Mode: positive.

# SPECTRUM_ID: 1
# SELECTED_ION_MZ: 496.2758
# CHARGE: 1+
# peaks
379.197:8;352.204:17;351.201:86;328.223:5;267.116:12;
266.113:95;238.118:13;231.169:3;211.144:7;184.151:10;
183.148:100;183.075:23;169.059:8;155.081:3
Likely formula C23H37N5O7 ([M+H]+, ion C23H38N5O7+). Class: Polypeptides. (p = 0.99). RT = 223 s.
Chance of each structure for C23H37N5O7 [M+H]+: 15% CCC(C)C(NC(=O)C1CCCN1C(=O)CNC(=O)C1CCC(=O)N1)C(=O)NC(C(=O)O)C(C)C (in silico) | 4% CC(C)CC(NC(=O)C1CCCN1C(=O)CNC(=O)C1CCC(=O)N1)C(=O)NC(C(=O)O)C(C)C (in silico) | 81% other
Annotated peaks: 169.059 C7H9N2O3+ | 183.075 C8H11N2O3+ | 183.148 C10H19N2O+ | 211.144 C11H19N2O2+ | 238.118 C11H16N3O3+ | 266.113 C12H16N3O4+ | 351.201 C17H27N4O4+ (loss of C6H11NO3) | 379.197 C18H27N4O5+ (loss of C5H11NO2)

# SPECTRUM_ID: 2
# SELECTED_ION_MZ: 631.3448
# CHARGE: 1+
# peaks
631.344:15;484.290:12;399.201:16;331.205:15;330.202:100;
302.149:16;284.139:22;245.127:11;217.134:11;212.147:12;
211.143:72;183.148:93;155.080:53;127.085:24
Likely formula C31H46N6O8 ([M+H]+, ion C31H47N6O8+). Class: Polypeptides. (p = 0.96). RT = 244 s.
Annotated peaks: 155.080 C7H11N2O2+ | 183.148 C10H19N2O+ | 211.143 C11H19N2O2+ | 217.134 C13H17N2O+ | 245.127 C14H17N2O2+ | 302.149 C16H20N3O3+ | 330.202 C15H28N3O5+ | 631.344 precursor

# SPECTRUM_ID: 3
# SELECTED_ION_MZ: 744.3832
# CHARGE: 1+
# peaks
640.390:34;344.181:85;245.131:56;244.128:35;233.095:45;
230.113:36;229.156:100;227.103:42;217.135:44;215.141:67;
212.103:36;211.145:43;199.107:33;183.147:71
Formula C41H48F3N7O3 ([M+H]+), rings plus double bonds: 20. No structure assigned. RT = 305 s.
Annotated peaks: 199.107 C9H15N2O3+ | 217.135 C10H18FN2O2+

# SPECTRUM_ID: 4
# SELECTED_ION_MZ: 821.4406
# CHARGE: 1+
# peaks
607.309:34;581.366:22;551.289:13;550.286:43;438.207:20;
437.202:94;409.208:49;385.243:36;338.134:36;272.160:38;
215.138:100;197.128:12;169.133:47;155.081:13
Likely formula C38H60N8O12 ([M+H]+, ion C38H61N8O12+). Class: Polypeptides. (p = 0.93). RT = 268 s.
Chance of each structure for C38H60N8O12 [M+H]+: 20% CC(C)CC(NC(=O)C(NC(=O)C1CCCN1C(=O)C(CCC(=O)O)NC(=O)C1CCC(=O)N1)C(C)C)C(=O)NCC(=O)N1CCCC1C(=O)NC(C(=O)O)C(C)C (in silico) | 80% other
Annotated peaks: 155.081 C7H11N2O2+ | 169.133 C9H17N2O+ | 197.128 C10H17N2O2+ | 215.138 C10H19N2O3+

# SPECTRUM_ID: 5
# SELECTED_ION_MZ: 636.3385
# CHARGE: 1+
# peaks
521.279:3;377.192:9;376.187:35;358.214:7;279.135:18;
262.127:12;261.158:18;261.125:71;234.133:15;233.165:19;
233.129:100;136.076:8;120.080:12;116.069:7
Likely formula C34H45N5O7 ([M+H]+, ion C34H46N5O7+). (p = 1.00). RT = 260 s.
Chance of each structure for C34H45N5O7 [M+H]+: 7% CCC(C)C(NC(=O)C(N)Cc1ccccc1)C(=O)N1CCCC1C(=O)NC(Cc1ccc(O)cc1)C(=O)N1CCCC1C(=O)O (in silico) | 5% CC(C)CC(NC(=O)C(N)Cc1ccccc1)C(=O)N1CCCC1C(=O)NC(Cc1ccc(O)cc1)C(=O)N1CCCC1C(=O)O (in silico) | 88% other
Annotated peaks: 116.069 C5H10NO2+ | 120.080 C8H10N+ | 136.076 C8H10NO+ | 233.165 C14H21N2O+ | 261.158 C15H21N2O2+

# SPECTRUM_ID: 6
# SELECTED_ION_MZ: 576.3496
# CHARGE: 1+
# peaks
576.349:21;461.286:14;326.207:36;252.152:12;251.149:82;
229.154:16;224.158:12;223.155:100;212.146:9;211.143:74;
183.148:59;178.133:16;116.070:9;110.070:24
Likely formula C28H45N7O6 ([M+H]+, ion C28H46N7O6+). Class: Polypeptides. (p = 1.00). RT = 210 s.
Chance of each structure for C28H45N7O6 [M+H]+: 13% CC(C)CC(NC(=O)C1CCCN1C(=O)C(CC(C)C)NC(=O)C(N)Cc1cnc[nH]1)C(=O)N1CCCC1C(=O)O | 4% CCC(C)C(NC(=O)C1CCCN1C(=O)C(NC(=O)C(N)Cc1cnc[nH]1)C(C)CC)C(=O)N1CCCC1C(=O)O (in silico) | 3% CCC(C)C(NC(=O)C(N)Cc1cnc[nH]1)C(=O)N1CCCC1C(=O)NC(CC(C)C)C(=O)N1CCCC1C(=O)O (in silico) | 80% other
Annotated peaks: 110.070 C5H8N3+ | 116.070 C5H10NO2+ | 178.133 C10H16N3+ | 183.148 C10H19N2O+ | 211.143 C11H19N2O2+ | 229.154 C11H21N2O3+ | 576.349 precursor

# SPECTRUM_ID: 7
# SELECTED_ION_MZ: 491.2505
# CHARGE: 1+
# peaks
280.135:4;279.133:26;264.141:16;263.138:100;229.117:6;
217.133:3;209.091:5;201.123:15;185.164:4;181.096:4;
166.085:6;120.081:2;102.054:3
Likely formula C24H34N4O7 ([M+H]+, ion C24H35N4O7+). Class: Carboxylic acids and derivatives. (p = 0.98). RT = 205 s.
Chance of each structure for C24H34N4O7 [M+H]+: 14% CCC(C)C(NC(=O)C(N)CC(=O)O)C(=O)N1CCCC1C(=O)NC(Cc1ccccc1)C(=O)O | 12% CC(C)C(NC(=O)C(N)CCC(=O)O)C(=O)N1CCCC1C(=O)NC(Cc1ccccc1)C(=O)O (in silico) | 74% other
Annotated peaks: 166.085 C9H12NO2+ | 181.096 C9H13N2O2+ | 201.123 C9H17N2O3+ | 209.091 C10H13N2O3+ | 229.117 C10H17N2O4+ | 263.138 C14H19N2O3+ | 279.133 C14H19N2O4+

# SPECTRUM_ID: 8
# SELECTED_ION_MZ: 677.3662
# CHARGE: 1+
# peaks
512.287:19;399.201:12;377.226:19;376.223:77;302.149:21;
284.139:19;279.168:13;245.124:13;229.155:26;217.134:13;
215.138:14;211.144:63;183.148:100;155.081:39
Likely formula C36H48N6O7 ([M+H]+, ion C36H49N6O7+). Class: Polypeptides. (p = 0.95). RT = 314 s.
Annotated peaks: 155.081 C7H11N2O2+ | 183.148 C10H19N2O+ | 211.144 C11H19N2O2+ | 215.138 C10H19N2O3+ | 217.134 C13H17N2O+ | 229.155 C11H21N2O3+ | 245.124 C9H17N4O4+ | 279.168 C15H23N2O3+ | 302.149 C16H20N3O3+

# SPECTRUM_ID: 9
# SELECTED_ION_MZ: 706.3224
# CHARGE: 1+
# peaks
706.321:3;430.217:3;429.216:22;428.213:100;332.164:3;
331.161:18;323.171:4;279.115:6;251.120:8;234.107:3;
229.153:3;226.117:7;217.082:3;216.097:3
Likely formula C32H47N7O9S ([M+H]+, ion C32H48N7O9S+). Class: Polypeptides. (p = 0.99). RT = 210 s.
Chance of each structure for C32H47N7O9S [M+H]+: 21% CSCCC(N)C(=O)NC(Cc1ccccc1)C(=O)N1CCCC1C(=O)N1CCCC1C(=O)NC(CCC(N)=O)C(=O)NC(CO)C(=O)O (in silico) | 79% other
Annotated peaks: 226.117 C10H16N3O3+ | 251.120 C13H19N2OS+ | 706.321 precursor

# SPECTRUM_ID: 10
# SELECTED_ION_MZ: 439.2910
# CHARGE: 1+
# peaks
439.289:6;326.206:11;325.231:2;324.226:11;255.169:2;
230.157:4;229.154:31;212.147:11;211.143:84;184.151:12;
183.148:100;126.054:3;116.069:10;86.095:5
Likely formula C22H38N4O5 ([M+H]+, ion C22H39N4O5+). Class: Polypeptides. (p = 0.97). RT = 233 s.
Chance of each structure for C22H38N4O5 [M+H]+: 7% CC(C)CC(N)C(=O)N1CCCC1C(=O)NC(CC(C)C)C(=O)N1CCCC1C(=O)O (in silico) | 4% CCC(C)C(N)C(=O)N1CCCC1C(=O)NC(CC(C)C)C(=O)N1CCCC1C(=O)O (in silico) | 3% CCC(C)C(NC(=O)C1CCCN1C(=O)C(N)CC(C)C)C(=O)N1CCCC1C(=O)O (in silico) | 86% other
Annotated peaks: 86.095 C5H12N+ | 116.069 C5H10NO2+ | 183.148 C10H19N2O+ | 211.143 C11H19N2O2+ | 229.154 C11H21N2O3+ | 324.226 C17H30N3O3+ (loss of C5H9NO2) | 326.206 C16H28N3O4+ (loss of C6H11NO) | 439.289 precursor

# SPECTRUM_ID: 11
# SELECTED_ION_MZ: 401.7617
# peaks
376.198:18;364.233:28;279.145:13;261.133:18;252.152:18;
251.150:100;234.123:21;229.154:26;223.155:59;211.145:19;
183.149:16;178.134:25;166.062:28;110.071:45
Unknown. RT = 295 s

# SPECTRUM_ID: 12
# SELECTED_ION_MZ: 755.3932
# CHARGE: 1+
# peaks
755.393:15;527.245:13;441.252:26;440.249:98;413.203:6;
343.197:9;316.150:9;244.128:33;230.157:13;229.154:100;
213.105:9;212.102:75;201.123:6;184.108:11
Likely formula C33H54N8O12 ([M+H]+, ion C33H55N8O12+). (p = 0.98). RT = 227 s.
Annotated peaks: 184.108 C8H14N3O2+ | 201.123 C9H17N2O3+ | 212.102 C9H14N3O3+ | 229.154 C11H21N2O3+ | 755.393 precursor

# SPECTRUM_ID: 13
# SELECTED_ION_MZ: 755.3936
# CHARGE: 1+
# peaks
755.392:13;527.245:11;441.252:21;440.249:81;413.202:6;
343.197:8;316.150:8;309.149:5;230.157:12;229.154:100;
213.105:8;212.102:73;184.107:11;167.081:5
Likely formula C33H54N8O12 ([M+H]+, ion C33H55N8O12+). (p = 0.94). RT = 228 s.
Annotated peaks: 167.081 C8H11N2O2+ | 184.107 C8H14N3O2+ | 212.102 C9H14N3O3+ | 229.154 C11H21N2O3+ | 755.392 precursor

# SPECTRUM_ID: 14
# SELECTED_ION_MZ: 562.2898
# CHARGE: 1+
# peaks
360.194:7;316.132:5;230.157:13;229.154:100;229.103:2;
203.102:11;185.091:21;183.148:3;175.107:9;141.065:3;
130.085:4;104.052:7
Likely formula C24H43N5O8S ([M+H]+, ion C24H44N5O8S+). (p = 0.91). RT = 213 s.
Annotated peaks: 104.052 C4H10NS+ | 175.107 C7H15N2O3+ | 185.091 C8H13N2O3+ | 203.102 C8H15N2O4+ | 229.154 C11H21N2O3+ | 316.132 C13H22N3O4S+

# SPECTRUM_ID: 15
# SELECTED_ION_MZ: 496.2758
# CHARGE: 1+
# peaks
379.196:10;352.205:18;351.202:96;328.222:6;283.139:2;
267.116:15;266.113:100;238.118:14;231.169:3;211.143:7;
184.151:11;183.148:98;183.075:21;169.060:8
Likely formula C23H37N5O7 ([M+H]+, ion C23H38N5O7+). Class: Polypeptides. (p = 0.99). RT = 222 s.
Chance of each structure for C23H37N5O7 [M+H]+: 15% CCC(C)C(NC(=O)C1CCCN1C(=O)CNC(=O)C1CCC(=O)N1)C(=O)NC(C(=O)O)C(C)C (in silico) | 4% CC(C)CC(NC(=O)C1CCCN1C(=O)CNC(=O)C1CCC(=O)N1)C(=O)NC(C(=O)O)C(C)C (in silico) | 81% other
Annotated peaks: 169.060 C7H9N2O3+ | 183.075 C8H11N2O3+ | 183.148 C10H19N2O+ | 211.143 C11H19N2O2+ | 238.118 C11H16N3O3+ | 266.113 C12H16N3O4+ | 328.222 C16H30N3O4+ (loss of C7H8N2O3) | 351.202 C17H27N4O4+ (loss of C6H11NO3) | 379.196 C18H27N4O5+ (loss of C5H11NO2)

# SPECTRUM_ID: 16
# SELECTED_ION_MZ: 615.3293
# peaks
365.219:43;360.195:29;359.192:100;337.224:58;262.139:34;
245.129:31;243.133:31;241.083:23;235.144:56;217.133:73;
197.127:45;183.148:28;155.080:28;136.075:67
Not annotated. RT = 264 s

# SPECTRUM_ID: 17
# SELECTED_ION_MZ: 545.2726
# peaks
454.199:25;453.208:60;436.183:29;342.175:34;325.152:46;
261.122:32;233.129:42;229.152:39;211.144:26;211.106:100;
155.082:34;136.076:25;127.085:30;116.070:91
No annotation. RT = 314 s

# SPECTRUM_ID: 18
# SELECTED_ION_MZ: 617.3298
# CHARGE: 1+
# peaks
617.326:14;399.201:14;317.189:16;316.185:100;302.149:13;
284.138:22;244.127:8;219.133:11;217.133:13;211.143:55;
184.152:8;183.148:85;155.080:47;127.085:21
Likely formula C30H44N6O8 ([M+H]+, ion C30H45N6O8+). Class: Polypeptides. (p = 0.97). RT = 241 s.
Chance of each structure for C30H44N6O8 [M+H]+: 8% CC(C)CC(NC(=O)C1CCCN1C(=O)C(Cc1ccccc1)NC(=O)C1CCCN1C(=O)CN)C(=O)NC(CO)C(=O)O (in silico) | 8% CCC(C)C(NC(=O)C1CCCN1C(=O)C(Cc1ccccc1)NC(=O)C1CCCN1C(=O)CN)C(=O)NC(CO)C(=O)O (in silico) | 84% other
Annotated peaks: 127.085 C6H11N2O+ | 155.080 C7H11N2O2+ | 183.148 C10H19N2O+ | 211.143 C11H19N2O2+ | 217.133 C13H17N2O+ | 244.127 C10H18N3O4+ | 284.138 C16H18N3O2+ | 302.149 C16H20N3O3+ | 316.185 C14H26N3O5+ | 617.326 precursor

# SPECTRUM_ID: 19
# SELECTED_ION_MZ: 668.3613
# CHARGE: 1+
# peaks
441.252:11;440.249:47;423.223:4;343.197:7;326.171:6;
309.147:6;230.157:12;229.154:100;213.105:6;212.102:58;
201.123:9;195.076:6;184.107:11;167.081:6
Likely formula C30H49N7O10 ([M+H]+, ion C30H50N7O10+). Class: Peptidomimetics. (p = 1.00). RT = 228 s.
Annotated peaks: 167.081 C8H11N2O2+ | 184.107 C8H14N3O2+ | 195.076 C9H11N2O3+ | 201.123 C9H17N2O3+ | 212.102 C9H14N3O3+ | 229.154 C11H21N2O3+

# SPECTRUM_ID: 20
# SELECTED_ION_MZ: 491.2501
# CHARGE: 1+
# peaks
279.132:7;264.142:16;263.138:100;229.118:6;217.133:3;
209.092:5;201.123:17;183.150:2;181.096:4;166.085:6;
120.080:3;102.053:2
Likely formula C24H34N4O7 ([M+H]+, ion C24H35N4O7+). Class: Carboxylic acids and derivatives. (p = 1.00). RT = 207 s.
Chance of each structure for C24H34N4O7 [M+H]+: 14% CCC(C)C(NC(=O)C(N)CC(=O)O)C(=O)N1CCCC1C(=O)NC(Cc1ccccc1)C(=O)O | 12% CC(C)C(NC(=O)C(N)CCC(=O)O)C(=O)N1CCCC1C(=O)NC(Cc1ccccc1)C(=O)O (in silico) | 74% other
Annotated peaks: 166.085 C9H12NO2+ | 181.096 C9H13N2O2+ | 201.123 C9H17N2O3+ | 209.092 C10H13N2O3+ | 229.118 C10H17N2O4+ | 263.138 C14H19N2O3+ | 279.132 C14H19N2O4+

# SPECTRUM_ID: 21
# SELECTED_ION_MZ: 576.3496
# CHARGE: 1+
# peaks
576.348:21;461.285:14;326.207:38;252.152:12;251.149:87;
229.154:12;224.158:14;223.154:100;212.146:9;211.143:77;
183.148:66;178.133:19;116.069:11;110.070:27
Likely formula C28H45N7O6 ([M+H]+, ion C28H46N7O6+). Class: Polypeptides. (p = 1.00). RT = 212 s.
Chance of each structure for C28H45N7O6 [M+H]+: 13% CC(C)CC(NC(=O)C1CCCN1C(=O)C(CC(C)C)NC(=O)C(N)Cc1cnc[nH]1)C(=O)N1CCCC1C(=O)O | 4% CCC(C)C(NC(=O)C1CCCN1C(=O)C(NC(=O)C(N)Cc1cnc[nH]1)C(C)CC)C(=O)N1CCCC1C(=O)O (in silico) | 3% CCC(C)C(NC(=O)C(N)Cc1cnc[nH]1)C(=O)N1CCCC1C(=O)NC(CC(C)C)C(=O)N1CCCC1C(=O)O (in silico) | 80% other
Annotated peaks: 110.070 C5H8N3+ | 116.069 C5H10NO2+ | 178.133 C10H16N3+ | 183.148 C10H19N2O+ | 211.143 C11H19N2O2+ | 229.154 C11H21N2O3+ | 576.348 precursor

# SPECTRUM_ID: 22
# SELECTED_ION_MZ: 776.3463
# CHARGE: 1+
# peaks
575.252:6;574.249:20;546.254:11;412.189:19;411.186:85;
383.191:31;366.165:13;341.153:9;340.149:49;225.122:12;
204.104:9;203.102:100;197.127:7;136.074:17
Likely formula C35H49N7O13 ([M+H]+, ion C35H50N7O13+). Class: Polypeptides. (p = 0.96). RT = 225 s.
Chance of each structure for C35H49N7O13 [M+H]+: 10% CC(C)CC(NC(=O)C1CCC(=O)N1)C(=O)NC(CC(=O)O)C(=O)NC(C)C(=O)NC(Cc1ccc(O)cc1)C(=O)N1CCCC1C(=O)NC(CO)C(=O)O (in silico) | 90% other
Annotated peaks: 136.074 C8H10NO+ | 197.127 C10H17N2O2+ | 225.122 C11H17N2O3+

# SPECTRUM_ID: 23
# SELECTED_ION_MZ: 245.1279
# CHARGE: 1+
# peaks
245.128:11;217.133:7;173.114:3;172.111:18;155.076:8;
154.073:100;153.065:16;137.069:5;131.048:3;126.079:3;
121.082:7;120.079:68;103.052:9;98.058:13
The ion is C14H17N2O2+. Class: Carboxylic acids and derivatives. (p = 1.00). RT = 216 s.
Annotated peaks: 103.052 C8H7+ (loss of C6H10N2O2) | 120.079 C8H10N+ (loss of C6H7NO2) | 137.069 C7H9N2O+ (loss of C7H8O) | 153.065 C7H9N2O2+ (loss of C7H8) | 172.111 C12H14N+ (loss of C2H3NO2) | 217.133 C13H17N2O+ (loss of CO) | 245.128 precursor

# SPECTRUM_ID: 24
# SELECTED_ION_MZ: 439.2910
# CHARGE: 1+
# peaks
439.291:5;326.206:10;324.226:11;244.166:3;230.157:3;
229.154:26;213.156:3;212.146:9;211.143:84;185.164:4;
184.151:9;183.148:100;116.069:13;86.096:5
Likely formula C22H38N4O5 ([M+H]+, ion C22H39N4O5+). Class: Polypeptides. (p = 0.97). RT = 234 s.
Chance of each structure for C22H38N4O5 [M+H]+: 7% CC(C)CC(N)C(=O)N1CCCC1C(=O)NC(CC(C)C)C(=O)N1CCCC1C(=O)O (in silico) | 4% CCC(C)C(N)C(=O)N1CCCC1C(=O)NC(CC(C)C)C(=O)N1CCCC1C(=O)O (in silico) | 3% CCC(C)C(NC(=O)C1CCCN1C(=O)C(N)CC(C)C)C(=O)N1CCCC1C(=O)O (in silico) | 86% other
Annotated peaks: 86.096 C5H12N+ | 116.069 C5H10NO2+ | 183.148 C10H19N2O+ | 185.164 C10H21N2O+ | 211.143 C11H19N2O2+ | 229.154 C11H21N2O3+ | 324.226 C17H30N3O3+ (loss of C5H9NO2) | 326.206 C16H28N3O4+ (loss of C6H11NO) | 439.291 precursor

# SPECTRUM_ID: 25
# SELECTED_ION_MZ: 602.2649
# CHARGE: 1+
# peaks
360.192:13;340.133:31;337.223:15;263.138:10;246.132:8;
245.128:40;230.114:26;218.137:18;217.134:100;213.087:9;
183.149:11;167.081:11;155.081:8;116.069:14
Likely formula C29H39N5O7S ([M+H]+, ion C29H40N5O7S+). (p = 0.94). RT = 285 s.
Chance of each structure for C29H39N5O7S [M+H]+: 22% CSCCC(NC(=O)C1CCC(=O)N1)C(=O)N1CCCC1C(=O)NC(Cc1ccccc1)C(=O)N1CCCC1C(=O)O (in silico) | 78% other
Annotated peaks: 116.069 C5H10NO2+ | 155.081 C7H11N2O2+ | 167.081 C8H11N2O2+ | 183.149 C10H19N2O+ | 213.087 C9H13N2O4+ | 217.134 C13H17N2O+ | 245.128 C14H17N2O2+ | 263.138 C14H19N2O3+

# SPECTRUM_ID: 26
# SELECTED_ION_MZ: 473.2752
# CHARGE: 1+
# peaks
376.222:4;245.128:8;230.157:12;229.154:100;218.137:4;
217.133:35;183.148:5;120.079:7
Likely formula C25H36N4O5 ([M+H]+, ion C25H37N4O5+). Class: Polypeptides. (p = 1.00). RT = 251 s.
Chance of each structure for C25H36N4O5 [M+H]+: 19% CCC(C)C(NC(=O)C1CCCN1C(=O)C(Cc1ccccc1)NC(=O)C1CCCN1)C(=O)O (in silico) | 3% CC(C)CC(NC(=O)C1CCCN1C(=O)C(Cc1ccccc1)NC(=O)C1CCCN1)C(=O)O (in silico) | 78% other
Annotated peaks: 120.079 C8H10N+ | 183.148 C10H19N2O+ | 217.133 C13H17N2O+ | 229.154 C11H21N2O3+ | 245.128 C14H17N2O2+ | 376.222 C20H30N3O4+ (loss of C5H7NO)

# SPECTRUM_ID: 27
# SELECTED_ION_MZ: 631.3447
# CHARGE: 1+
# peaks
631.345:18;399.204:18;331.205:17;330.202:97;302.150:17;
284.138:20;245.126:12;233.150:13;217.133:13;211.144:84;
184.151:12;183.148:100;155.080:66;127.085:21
Likely formula C31H46N6O8 ([M+H]+, ion C31H47N6O8+). Class: Polypeptides. (p = 0.96). RT = 246 s.
Annotated peaks: 127.085 C6H11N2O+ | 155.080 C7H11N2O2+ | 183.148 C10H19N2O+ | 211.144 C11H19N2O2+ | 217.133 C13H17N2O+ | 284.138 C16H18N3O2+ | 330.202 C15H28N3O5+ | 399.204 C21H27N4O4+ | 631.345 precursor

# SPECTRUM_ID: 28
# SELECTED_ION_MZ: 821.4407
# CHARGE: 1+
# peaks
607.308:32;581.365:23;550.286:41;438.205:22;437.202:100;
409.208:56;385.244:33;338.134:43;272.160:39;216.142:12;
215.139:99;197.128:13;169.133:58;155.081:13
Likely formula C38H60N8O12 ([M+H]+, ion C38H61N8O12+). Class: Polypeptides. (p = 0.93). RT = 266 s.
Chance of each structure for C38H60N8O12 [M+H]+: 20% CC(C)CC(NC(=O)C(NC(=O)C1CCCN1C(=O)C(CCC(=O)O)NC(=O)C1CCC(=O)N1)C(C)C)C(=O)NCC(=O)N1CCCC1C(=O)NC(C(=O)O)C(C)C (in silico) | 80% other
Annotated peaks: 155.081 C7H11N2O2+ | 169.133 C9H17N2O+ | 197.128 C10H17N2O2+ | 215.139 C10H19N2O3+

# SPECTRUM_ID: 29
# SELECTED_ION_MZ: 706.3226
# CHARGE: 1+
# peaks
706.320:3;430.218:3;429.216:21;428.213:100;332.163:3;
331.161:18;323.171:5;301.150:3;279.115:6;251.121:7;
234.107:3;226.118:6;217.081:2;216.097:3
Likely formula C32H47N7O9S ([M+H]+, ion C32H48N7O9S+). Class: Polypeptides. (p = 0.99). RT = 208 s.
Chance of each structure for C32H47N7O9S [M+H]+: 21% CSCCC(N)C(=O)NC(Cc1ccccc1)C(=O)N1CCCC1C(=O)N1CCCC1C(=O)NC(CCC(N)=O)C(=O)NC(CO)C(=O)O (in silico) | 79% other
Annotated peaks: 226.118 C10H16N3O3+ | 706.320 precursor

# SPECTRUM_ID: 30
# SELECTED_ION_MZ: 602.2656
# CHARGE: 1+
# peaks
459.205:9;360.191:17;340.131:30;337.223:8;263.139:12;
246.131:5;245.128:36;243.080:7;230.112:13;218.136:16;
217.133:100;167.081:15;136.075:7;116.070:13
Likely formula C29H39N5O7S ([M+H]+, ion C29H40N5O7S+). Class: Polypeptides. (p = 0.96). RT = 286 s.
Chance of each structure for C29H39N5O7S [M+H]+: 21% CSCCC(NC(=O)C1CCC(=O)N1)C(=O)N1CCCC1C(=O)NC(Cc1ccccc1)C(=O)N1CCCC1C(=O)O (in silico) | 79% other
Annotated peaks: 116.070 C5H10NO2+ | 136.075 C8H10NO+ | 167.081 C8H11N2O2+ | 217.133 C13H17N2O+ | 230.112 C9H16N3O4+ | 245.128 C14H17N2O2+ | 263.139 C14H19N2O3+ | 340.131 C15H22N3O4S+

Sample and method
Source: Staphylococcus aureus
Acquired on: impact
Study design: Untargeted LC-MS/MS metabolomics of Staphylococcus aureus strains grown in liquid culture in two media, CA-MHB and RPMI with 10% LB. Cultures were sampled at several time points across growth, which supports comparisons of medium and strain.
Sample metadata: method: positive polarity, MS2; time: 0.5 h; medium: CA-MHB; strain: LAC
Title: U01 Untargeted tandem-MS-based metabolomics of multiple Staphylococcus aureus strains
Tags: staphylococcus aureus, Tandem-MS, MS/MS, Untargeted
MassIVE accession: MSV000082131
